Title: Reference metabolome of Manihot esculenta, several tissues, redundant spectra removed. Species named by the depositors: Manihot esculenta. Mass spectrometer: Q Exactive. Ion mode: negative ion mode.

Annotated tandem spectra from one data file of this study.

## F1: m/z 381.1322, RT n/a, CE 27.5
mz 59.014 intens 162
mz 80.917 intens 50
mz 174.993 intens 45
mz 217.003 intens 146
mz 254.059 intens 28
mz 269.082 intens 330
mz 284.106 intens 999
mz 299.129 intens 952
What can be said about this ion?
Unassigned.

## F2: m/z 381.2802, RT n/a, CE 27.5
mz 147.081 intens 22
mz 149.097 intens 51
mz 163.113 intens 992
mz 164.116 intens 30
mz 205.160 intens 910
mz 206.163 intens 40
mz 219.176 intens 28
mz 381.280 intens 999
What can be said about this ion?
C26H37O2-; most likely C26H38O2 as [M-H]-. No structure assigned. Estimated probability 0.99.
Peak assignments: 149.097 C10H13O-; 163.113 C11H15O-; 205.160 C14H21O-; 381.280 C26H37O2- precursor
Ranked candidates for C26H38O2 [M-H]-: Cc1cc(Cc2cc(C(C)(C)C)cc(C(C)(C)C)c2O)c(O)c(C(C)(C)C)c1, p=44%; none of these, p=56%

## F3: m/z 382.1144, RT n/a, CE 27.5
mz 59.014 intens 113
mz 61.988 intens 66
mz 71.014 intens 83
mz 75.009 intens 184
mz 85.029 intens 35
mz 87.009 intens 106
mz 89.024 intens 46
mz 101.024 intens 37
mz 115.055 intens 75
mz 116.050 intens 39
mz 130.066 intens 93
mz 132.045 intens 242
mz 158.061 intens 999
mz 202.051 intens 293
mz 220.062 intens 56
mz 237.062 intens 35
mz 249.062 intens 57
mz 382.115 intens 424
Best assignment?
C17H20NO9-; most likely C17H21NO9 as [M-H]-. No structure assigned. Estimated probability 1.00.
Peak assignments: 59.014 C2H3O2-; 71.014 C3H3O2-; 75.009 C2H3O3-; 87.009 C3H3O3-; 89.024 C3H5O3-; 115.055 C9H7-; 130.066 C9H8N-; 132.045 C8H6NO-; 158.061 C10H8NO-; 202.051 C11H8NO3-; 220.062 C11H10NO4-; 249.062 C9H13O8-; 382.115 C17H20NO9- precursor
Ranked candidates for C17H21NO9 [M-H]-: O=C(O)C(Cc1c[nH]c2ccc(O)cc12)OC1OC(CO)C(O)C(O)C1O (in silico), p=9%; O=C(O)C(CC1C(=O)Nc2ccccc21)OC1OC(CO)C(O)C(O)C1O (in silico), p=3%; none of these, p=88%

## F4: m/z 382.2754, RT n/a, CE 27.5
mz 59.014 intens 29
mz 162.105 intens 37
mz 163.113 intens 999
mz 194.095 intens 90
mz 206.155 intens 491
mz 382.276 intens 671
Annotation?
C25H36NO2-; most likely C25H37NO2 as [M-H]-. No structure assigned. Estimated probability 0.98.
Peak assignments: 163.113 C11H15O-; 206.155 C13H20NO-; 382.276 C25H36NO2- precursor

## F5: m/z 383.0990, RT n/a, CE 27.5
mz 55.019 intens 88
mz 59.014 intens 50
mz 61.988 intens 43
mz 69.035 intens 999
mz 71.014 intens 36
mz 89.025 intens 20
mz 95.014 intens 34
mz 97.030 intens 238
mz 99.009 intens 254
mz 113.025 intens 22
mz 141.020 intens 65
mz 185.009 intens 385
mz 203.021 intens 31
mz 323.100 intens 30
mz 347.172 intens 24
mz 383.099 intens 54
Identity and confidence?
C17H19O10-; most likely C17H20O10 as [M-H]-. No structure assigned. Estimated probability 0.97.
Peak assignments: 55.019 C3H3O-; 59.014 C2H3O2-; 69.035 C4H5O-; 97.030 C5H5O2-; 99.009 C4H3O3-; 141.020 C6H5O4-; 185.009 C7H5O6-; 383.099 C17H19O10- precursor

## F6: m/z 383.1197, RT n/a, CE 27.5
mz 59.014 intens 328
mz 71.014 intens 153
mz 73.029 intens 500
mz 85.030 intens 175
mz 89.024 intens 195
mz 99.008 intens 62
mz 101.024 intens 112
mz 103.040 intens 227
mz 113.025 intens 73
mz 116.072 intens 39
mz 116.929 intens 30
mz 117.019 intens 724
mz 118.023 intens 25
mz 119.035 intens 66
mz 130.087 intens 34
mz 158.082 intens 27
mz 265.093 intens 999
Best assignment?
Composition C14H23O12-; not identified further. Estimated probability 0.99.
Peak assignments: 59.014 C2H3O2-; 71.014 C3H3O2-; 73.029 C3H5O2-; 85.030 C4H5O2-; 89.024 C3H5O3-; 99.008 C4H3O3-; 101.024 C4H5O3-; 103.040 C4H7O3-; 113.025 C5H5O3-; 117.019 C4H5O4-; 119.035 C4H7O4-; 265.093 C10H17O8-

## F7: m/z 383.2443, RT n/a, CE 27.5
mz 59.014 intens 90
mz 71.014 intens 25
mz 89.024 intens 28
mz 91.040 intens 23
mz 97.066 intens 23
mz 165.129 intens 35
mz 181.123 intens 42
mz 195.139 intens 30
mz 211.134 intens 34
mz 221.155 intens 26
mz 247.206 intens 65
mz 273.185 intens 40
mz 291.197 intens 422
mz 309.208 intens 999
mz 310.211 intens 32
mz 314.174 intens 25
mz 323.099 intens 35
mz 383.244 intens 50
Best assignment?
Composition C21H35O6-; not identified further. Estimated probability 1.00.
Peak assignments: 59.014 C2H3O2-; 181.123 C11H17O2-; 247.206 C17H27O-; 273.185 C18H25O2-; 291.197 C18H27O3-; 309.208 C18H29O4-; 383.244 C21H35O6- precursor

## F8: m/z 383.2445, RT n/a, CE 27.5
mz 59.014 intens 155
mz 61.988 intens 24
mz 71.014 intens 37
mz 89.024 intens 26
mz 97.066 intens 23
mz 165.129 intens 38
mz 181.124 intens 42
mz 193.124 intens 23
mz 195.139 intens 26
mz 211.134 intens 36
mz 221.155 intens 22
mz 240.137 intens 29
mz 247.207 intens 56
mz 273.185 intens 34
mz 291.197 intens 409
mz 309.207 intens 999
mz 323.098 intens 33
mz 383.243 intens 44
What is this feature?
Composition C21H35O6-; not identified further. Estimated probability 1.00.
Peak assignments: 59.014 C2H3O2-; 181.124 C11H17O2-; 247.207 C17H27O-; 291.197 C18H27O3-; 309.207 C18H29O4-; 383.243 C21H35O6- precursor

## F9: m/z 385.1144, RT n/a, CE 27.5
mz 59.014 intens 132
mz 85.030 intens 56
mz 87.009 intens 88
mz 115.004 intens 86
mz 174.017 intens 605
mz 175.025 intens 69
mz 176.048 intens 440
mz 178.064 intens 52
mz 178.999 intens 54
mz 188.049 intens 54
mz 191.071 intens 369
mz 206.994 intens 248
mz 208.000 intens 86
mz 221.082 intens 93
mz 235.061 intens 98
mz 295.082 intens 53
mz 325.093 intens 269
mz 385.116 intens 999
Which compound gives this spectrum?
Composition C17H21O10-; not identified further. Estimated probability 0.91.
Peak assignments: 59.014 C2H3O2-; 85.030 C4H5O2-; 87.009 C3H3O3-; 115.004 C4H3O4-; 174.017 C6H6O6-•; 175.025 C6H7O6-; 176.048 C10H8O3-•; 191.071 C11H11O3-; 221.082 C12H13O4-; 235.061 C12H11O5-; 295.082 C14H15O7-; 325.093 C15H17O8-; 385.116 C17H21O10- precursor

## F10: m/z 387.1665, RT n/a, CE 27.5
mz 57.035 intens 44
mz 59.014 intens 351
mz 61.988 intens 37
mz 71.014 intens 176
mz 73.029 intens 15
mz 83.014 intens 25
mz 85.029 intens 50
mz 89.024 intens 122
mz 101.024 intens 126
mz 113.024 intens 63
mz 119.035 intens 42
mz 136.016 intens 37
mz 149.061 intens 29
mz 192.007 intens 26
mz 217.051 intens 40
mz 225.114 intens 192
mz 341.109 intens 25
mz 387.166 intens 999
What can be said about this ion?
Composition C18H27O9-; not identified further. Class: Fatty Acyls. Estimated probability 1.00.
Peak assignments: 57.035 C3H5O-; 59.014 C2H3O2-; 71.014 C3H3O2-; 73.029 C3H5O2-; 83.014 C4H3O2-; 85.029 C4H5O2-; 89.024 C3H5O3-; 101.024 C4H5O3-; 113.024 C5H5O3-; 119.035 C4H7O4-; 136.016 C7H4O3-•; 149.061 C9H9O2-; 225.114 C12H17O4-; 387.166 C18H27O9- precursor

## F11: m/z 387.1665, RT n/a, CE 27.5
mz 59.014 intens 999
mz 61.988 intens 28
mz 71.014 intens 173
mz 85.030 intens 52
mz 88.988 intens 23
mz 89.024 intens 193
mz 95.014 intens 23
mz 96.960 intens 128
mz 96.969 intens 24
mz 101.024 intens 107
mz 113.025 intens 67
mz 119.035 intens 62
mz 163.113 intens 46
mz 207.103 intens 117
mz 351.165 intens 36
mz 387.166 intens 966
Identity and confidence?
C18H27O9-; most likely C18H28O9 as [M-H]-. No structure assigned. Estimated probability 0.98.
Peak assignments: 59.014 C2H3O2-; 71.014 C3H3O2-; 85.030 C4H5O2-; 89.024 C3H5O3-; 101.024 C4H5O3-; 113.025 C5H5O3-; 119.035 C4H7O4-; 163.113 C11H15O-; 207.103 C12H15O3-; 387.166 C18H27O9- precursor
Ranked candidates for C18H28O9 [M-H]-: 12:4+3O fatty acyl hexoside, O=C(O)CC1CCC(=O)C1CC=CCCOC1OC(CO)C(O)C(O)C1O, p=30%; CC=CC(CC1C(=O)CCC1CC(=O)O)OC1OC(CO)C(O)C(O)C1O, p=7%; beta-Glucopyranosyl-11-hydroxyjasmonic acid, CC(C=CCC1C(=O)CCC1CC(=O)O)OC1OC(CO)C(O)C(O)C1O, p=5%; O=C(O)CC1CCC(=O)C1CC=CCCOC1C(CO)OC(O)C(O)C1O, p=4%; CCC=CCC1C(=O)CC(OC2OC(CO)C(O)C(O)C2O)C1CC(=O)O, p=4%; none of these, p=50%

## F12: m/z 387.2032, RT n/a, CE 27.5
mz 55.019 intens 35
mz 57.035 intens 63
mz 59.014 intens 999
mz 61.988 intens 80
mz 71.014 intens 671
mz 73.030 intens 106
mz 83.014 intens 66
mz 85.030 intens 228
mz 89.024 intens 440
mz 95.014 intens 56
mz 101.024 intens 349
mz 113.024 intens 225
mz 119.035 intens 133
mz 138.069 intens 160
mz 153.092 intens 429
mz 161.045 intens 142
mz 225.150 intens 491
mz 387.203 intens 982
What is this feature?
C19H31O8-; most likely C19H32O8 as [M-H]-. No structure assigned. Estimated probability 0.96.
Peak assignments: 57.035 C3H5O-; 59.014 C2H3O2-; 71.014 C3H3O2-; 73.030 C3H5O2-; 83.014 C4H3O2-; 85.030 C4H5O2-; 89.024 C3H5O3-; 95.014 C5H3O2-; 101.024 C4H5O3-; 113.024 C5H5O3-; 119.035 C4H7O4-; 138.069 C8H10O2-•; 153.092 C9H13O2-; 161.045 C6H9O5-; 225.150 C13H21O3-; 387.203 C19H31O8- precursor

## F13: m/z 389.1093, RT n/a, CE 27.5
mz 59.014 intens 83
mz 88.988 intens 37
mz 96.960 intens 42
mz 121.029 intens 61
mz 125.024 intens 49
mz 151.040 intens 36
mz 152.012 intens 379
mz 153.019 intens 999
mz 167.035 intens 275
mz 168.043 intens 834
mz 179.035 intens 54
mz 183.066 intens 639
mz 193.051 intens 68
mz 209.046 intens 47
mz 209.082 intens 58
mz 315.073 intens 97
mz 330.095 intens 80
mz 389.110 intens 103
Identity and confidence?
C16H21O11-; most likely C16H22O11 as [M-H]-. No structure assigned. Estimated probability 0.96.
Peak assignments: 59.014 C2H3O2-; 121.029 C7H5O2-; 125.024 C6H5O3-; 152.012 C7H4O4-•; 153.019 C7H5O4-; 167.035 C8H7O4-; 168.043 C8H8O4-•; 179.035 C9H7O4-; 183.066 C9H11O4-; 193.051 C10H9O4-; 209.046 C10H9O5-; 209.082 C11H13O4-; 389.110 C16H21O11- precursor

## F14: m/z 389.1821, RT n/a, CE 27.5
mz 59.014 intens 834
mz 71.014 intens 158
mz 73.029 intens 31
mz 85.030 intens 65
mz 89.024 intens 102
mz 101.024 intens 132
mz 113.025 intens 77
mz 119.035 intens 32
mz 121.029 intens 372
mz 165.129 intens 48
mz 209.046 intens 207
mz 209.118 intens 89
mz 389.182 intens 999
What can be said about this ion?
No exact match. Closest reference: 12:4+3O fatty acyl hexoside, O=C(O)CC1CCC(=O)C1CC=CCCOC1OC(CO)C(O)C(O)C1O ([M-H]- 387.1661), shifted by +2.0157 (+H2). Formula C18H30O9, [M-H]-. The scaffold is a hypothesis.
Peak assignments: 59.014 C2H3O2-; 71.014 C3H3O2-; 73.029 C3H5O2-; 85.030 C4H5O2-; 89.024 C3H5O3-; 101.024 C4H5O3-; 113.025 C5H5O3-; 119.035 C4H7O4-; 165.129 C11H17O-; 209.118 C12H17O3-; 389.182 C18H29O9- precursor

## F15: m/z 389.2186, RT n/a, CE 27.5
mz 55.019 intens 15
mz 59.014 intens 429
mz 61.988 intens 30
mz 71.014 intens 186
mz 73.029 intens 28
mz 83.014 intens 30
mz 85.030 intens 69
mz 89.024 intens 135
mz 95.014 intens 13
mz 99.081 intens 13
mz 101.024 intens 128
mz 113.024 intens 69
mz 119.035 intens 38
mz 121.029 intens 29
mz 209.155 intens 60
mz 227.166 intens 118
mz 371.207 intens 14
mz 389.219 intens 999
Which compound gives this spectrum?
C19H33O8-; most likely C19H34O8 as [M-H]-. No structure assigned. Estimated probability 0.94.
Peak assignments: 59.014 C2H3O2-; 71.014 C3H3O2-; 73.029 C3H5O2-; 83.014 C4H3O2-; 85.030 C4H5O2-; 89.024 C3H5O3-; 101.024 C4H5O3-; 113.024 C5H5O3-; 119.035 C4H7O4-; 121.029 C7H5O2-; 209.155 C13H21O2-; 227.166 C13H23O3-; 389.219 C19H33O8- precursor

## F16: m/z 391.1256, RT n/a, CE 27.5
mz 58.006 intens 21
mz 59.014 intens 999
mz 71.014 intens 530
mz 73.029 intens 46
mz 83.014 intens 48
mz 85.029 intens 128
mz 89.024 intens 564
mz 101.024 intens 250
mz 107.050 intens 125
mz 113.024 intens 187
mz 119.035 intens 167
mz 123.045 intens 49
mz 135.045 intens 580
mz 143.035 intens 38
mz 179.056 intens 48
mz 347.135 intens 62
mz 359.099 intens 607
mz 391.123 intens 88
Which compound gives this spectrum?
C16H23O11-; most likely C16H24O11 as [M-H]-. No structure assigned. Estimated probability 0.95.
Peak assignments: 59.014 C2H3O2-; 71.014 C3H3O2-; 73.029 C3H5O2-; 83.014 C4H3O2-; 85.029 C4H5O2-; 89.024 C3H5O3-; 101.024 C4H5O3-; 107.050 C7H7O-; 113.024 C5H5O3-; 119.035 C4H7O4-; 123.045 C7H7O2-; 135.045 C8H7O2-; 179.056 C6H11O6-; 347.135 C15H23O9-; 359.099 C15H19O10-; 391.123 C16H23O11- precursor

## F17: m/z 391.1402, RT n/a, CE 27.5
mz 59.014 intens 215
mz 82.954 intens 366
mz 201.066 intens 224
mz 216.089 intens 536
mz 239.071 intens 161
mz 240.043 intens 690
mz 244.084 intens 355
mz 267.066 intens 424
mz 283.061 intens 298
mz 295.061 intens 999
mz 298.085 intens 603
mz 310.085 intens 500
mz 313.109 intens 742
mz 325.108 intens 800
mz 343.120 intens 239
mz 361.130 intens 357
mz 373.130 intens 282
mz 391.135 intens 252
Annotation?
C20H23O8-; most likely C20H24O8 as [M-H]-. No structure assigned. Estimated probability 0.95.
Peak assignments: 59.014 C2H3O2-; 239.071 C15H11O3-; 240.043 C14H8O4-•; 295.061 C17H11O5-; 298.085 C17H14O5-•; 310.085 C18H14O5-•; 313.109 C18H17O5-; 325.108 C19H17O5-; 373.130 C20H21O7-; 391.135 C20H23O8- precursor

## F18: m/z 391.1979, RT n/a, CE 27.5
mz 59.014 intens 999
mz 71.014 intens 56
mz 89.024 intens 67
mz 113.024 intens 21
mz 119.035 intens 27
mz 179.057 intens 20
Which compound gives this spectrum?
Composition C18H31O9-; not identified further. Class: Fatty Acyls. Estimated probability 1.00.
Peak assignments: 59.014 C2H3O2-; 71.014 C3H3O2-; 89.024 C3H5O3-

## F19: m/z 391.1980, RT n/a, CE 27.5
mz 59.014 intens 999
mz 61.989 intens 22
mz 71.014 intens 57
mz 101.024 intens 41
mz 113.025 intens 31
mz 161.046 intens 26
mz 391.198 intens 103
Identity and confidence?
Composition C18H31O9-; not identified further. Estimated probability 1.00.
Peak assignments: 59.014 C2H3O2-; 71.014 C3H3O2-; 101.024 C4H5O3-; 391.198 C18H31O9- precursor

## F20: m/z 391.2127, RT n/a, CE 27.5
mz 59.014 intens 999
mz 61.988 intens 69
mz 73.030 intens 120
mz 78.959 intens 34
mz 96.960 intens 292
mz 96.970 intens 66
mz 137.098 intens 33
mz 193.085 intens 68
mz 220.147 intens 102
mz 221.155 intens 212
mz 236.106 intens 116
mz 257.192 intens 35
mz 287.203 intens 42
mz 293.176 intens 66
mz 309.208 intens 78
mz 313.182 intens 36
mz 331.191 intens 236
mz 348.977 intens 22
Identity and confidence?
Composition C22H31O6-; not identified further. Estimated probability 0.98.
Peak assignments: 59.014 C2H3O2-; 73.030 C3H5O2-; 220.147 C14H20O2-•; 221.155 C14H21O2-; 236.106 C13H16O4-•; 293.176 C17H25O4-; 309.208 C18H29O4-; 331.191 C20H27O4-

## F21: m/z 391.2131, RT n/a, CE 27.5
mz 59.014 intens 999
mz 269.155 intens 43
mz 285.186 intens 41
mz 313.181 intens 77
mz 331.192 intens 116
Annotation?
Composition C22H31O6-; not identified further. Estimated probability 1.00.
Peak assignments: 59.014 C2H3O2-; 269.155 C18H21O2-; 285.186 C19H25O2-; 313.181 C20H25O3-; 331.192 C20H27O4-

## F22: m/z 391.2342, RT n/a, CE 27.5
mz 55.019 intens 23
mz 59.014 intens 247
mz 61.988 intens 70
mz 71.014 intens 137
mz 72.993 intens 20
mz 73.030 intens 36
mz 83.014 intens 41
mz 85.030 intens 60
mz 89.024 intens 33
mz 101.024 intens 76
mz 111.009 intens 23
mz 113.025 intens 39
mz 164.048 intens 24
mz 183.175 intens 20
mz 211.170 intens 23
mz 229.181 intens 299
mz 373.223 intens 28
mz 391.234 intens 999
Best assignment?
Composition C19H35O8-; not identified further. Estimated probability 0.99.
Peak assignments: 55.019 C3H3O-; 59.014 C2H3O2-; 71.014 C3H3O2-; 72.993 C2HO3-; 73.030 C3H5O2-; 83.014 C4H3O2-; 85.030 C4H5O2-; 89.024 C3H5O3-; 101.024 C4H5O3-; 111.009 C5H3O3-; 113.025 C5H5O3-; 183.175 C12H23O-; 211.170 C13H23O2-; 229.181 C13H25O3-; 373.223 C19H33O7-; 391.234 C19H35O8- precursor

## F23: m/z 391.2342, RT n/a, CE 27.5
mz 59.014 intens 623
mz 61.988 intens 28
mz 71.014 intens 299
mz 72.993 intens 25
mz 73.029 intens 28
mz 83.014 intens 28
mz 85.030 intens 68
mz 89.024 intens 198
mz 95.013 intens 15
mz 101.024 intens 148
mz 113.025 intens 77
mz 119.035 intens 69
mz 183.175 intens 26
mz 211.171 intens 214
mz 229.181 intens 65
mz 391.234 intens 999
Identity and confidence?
C19H35O8-; most likely C19H36O8 as [M-H]-. No structure assigned. Estimated probability 0.91.
Peak assignments: 59.014 C2H3O2-; 71.014 C3H3O2-; 72.993 C2HO3-; 73.029 C3H5O2-; 83.014 C4H3O2-; 85.030 C4H5O2-; 89.024 C3H5O3-; 101.024 C4H5O3-; 113.025 C5H5O3-; 119.035 C4H7O4-; 183.175 C12H23O-; 211.171 C13H23O2-; 229.181 C13H25O3-; 391.234 C19H35O8- precursor

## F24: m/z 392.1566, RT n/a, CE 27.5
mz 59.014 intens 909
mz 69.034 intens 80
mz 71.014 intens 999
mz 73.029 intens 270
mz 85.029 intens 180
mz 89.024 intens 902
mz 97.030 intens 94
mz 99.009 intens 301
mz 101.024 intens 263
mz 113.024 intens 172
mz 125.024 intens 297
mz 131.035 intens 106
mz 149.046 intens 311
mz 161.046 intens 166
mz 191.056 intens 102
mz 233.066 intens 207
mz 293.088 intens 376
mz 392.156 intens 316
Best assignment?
C16H26NO10-; most likely C16H27NO10 as [M-H]-. No structure assigned. Estimated probability 0.96.
Peak assignments: 59.014 C2H3O2-; 69.034 C4H5O-; 71.014 C3H3O2-; 73.029 C3H5O2-; 85.029 C4H5O2-; 89.024 C3H5O3-; 97.030 C5H5O2-; 99.009 C4H3O3-; 101.024 C4H5O3-; 113.024 C5H5O3-; 125.024 C6H5O3-; 131.035 C5H7O4-; 149.046 C5H9O5-; 161.046 C6H9O5-; 191.056 C7H11O6-; 233.066 C9H13O7-; 293.088 C11H17O9-; 392.156 C16H26NO10- precursor

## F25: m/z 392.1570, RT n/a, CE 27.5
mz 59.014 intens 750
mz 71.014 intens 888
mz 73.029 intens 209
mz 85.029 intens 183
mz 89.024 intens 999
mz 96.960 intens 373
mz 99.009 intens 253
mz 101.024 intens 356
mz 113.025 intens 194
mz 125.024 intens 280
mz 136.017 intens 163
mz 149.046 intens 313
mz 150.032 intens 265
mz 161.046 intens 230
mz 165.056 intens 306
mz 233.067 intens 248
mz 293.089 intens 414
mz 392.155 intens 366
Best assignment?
Composition C16H26NO10-; not identified further. Estimated probability 1.00.
Peak assignments: 59.014 C2H3O2-; 71.014 C3H3O2-; 73.029 C3H5O2-; 85.029 C4H5O2-; 89.024 C3H5O3-; 99.009 C4H3O3-; 101.024 C4H5O3-; 113.025 C5H5O3-; 125.024 C6H5O3-; 136.017 C7H4O3-•; 149.046 C5H9O5-; 150.032 C8H6O3-•; 161.046 C6H9O5-; 165.056 C9H9O3-; 233.067 C9H13O7-; 293.089 C14H15NO6-•; 392.155 C16H26NO10- precursor

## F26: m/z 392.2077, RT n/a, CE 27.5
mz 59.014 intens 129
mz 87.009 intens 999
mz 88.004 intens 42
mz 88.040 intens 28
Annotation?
Ion formula probably C21H30NO6-. Estimated probability 0.80.
Peak assignments: 59.014 C2H3O2-; 87.009 C3H3O3-; 88.004 C2H2NO3-

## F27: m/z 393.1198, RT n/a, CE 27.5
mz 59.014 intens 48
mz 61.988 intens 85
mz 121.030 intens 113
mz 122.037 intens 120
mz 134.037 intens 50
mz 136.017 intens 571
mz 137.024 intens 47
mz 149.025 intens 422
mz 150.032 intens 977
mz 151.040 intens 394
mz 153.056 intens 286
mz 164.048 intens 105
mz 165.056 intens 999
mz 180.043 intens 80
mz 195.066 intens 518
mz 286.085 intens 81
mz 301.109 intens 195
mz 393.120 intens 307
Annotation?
Level 3: related to the [M+HCOO]- ion of methyl 4-[1,3-dihydroxy-1-(4-hydroxy-3-methoxyphenyl)propan-2-yl]oxy-3-methoxybenzoate, COC(=O)c1ccc(OC(CO)C(O)c2ccc(O)c(OC)c2)c(OC)c1, with -CH2O (-30.0106 Da). Formula C18H20O7, [M+HCOO]-. The link is tentative.
Peak assignments: 121.030 C7H5O2-; 122.037 C7H6O2-•; 136.017 C7H4O3-•; 149.025 C8H5O3-; 150.032 C8H6O3-•; 151.040 C8H7O3-; 164.048 C9H8O3-•; 165.056 C9H9O3-; 195.066 C10H11O4-; 393.120 C19H21O9- precursor

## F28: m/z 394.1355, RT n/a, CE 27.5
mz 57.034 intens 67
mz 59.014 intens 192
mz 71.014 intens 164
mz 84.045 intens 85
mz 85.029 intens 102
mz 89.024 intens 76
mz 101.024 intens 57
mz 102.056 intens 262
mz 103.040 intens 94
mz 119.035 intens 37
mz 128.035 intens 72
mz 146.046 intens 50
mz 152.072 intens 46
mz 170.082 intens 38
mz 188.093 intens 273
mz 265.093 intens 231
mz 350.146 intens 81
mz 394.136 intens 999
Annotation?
Composition C15H24NO11-; not identified further. Estimated probability 0.99.
Peak assignments: 57.034 C3H5O-; 59.014 C2H3O2-; 71.014 C3H3O2-; 84.045 C4H6NO-; 85.029 C4H5O2-; 89.024 C3H5O3-; 101.024 C4H5O3-; 102.056 C4H8NO2-; 103.040 C4H7O3-; 119.035 C4H7O4-; 128.035 C5H6NO3-; 146.046 C5H8NO4-; 152.072 C8H10NO2-; 170.082 C8H12NO3-; 188.093 C8H14NO4-; 265.093 C10H17O8-; 350.146 C14H24NO9-; 394.136 C15H24NO11- precursor

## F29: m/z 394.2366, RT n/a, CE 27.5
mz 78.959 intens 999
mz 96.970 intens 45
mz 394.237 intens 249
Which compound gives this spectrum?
C18H37NO6P-; most likely C18H38NO6P as [M-H]-. No structure assigned. Estimated probability 0.98.
Peak assignments: 78.959 O3P-; 96.970 H2O4P-; 394.237 C18H37NO6P- precursor
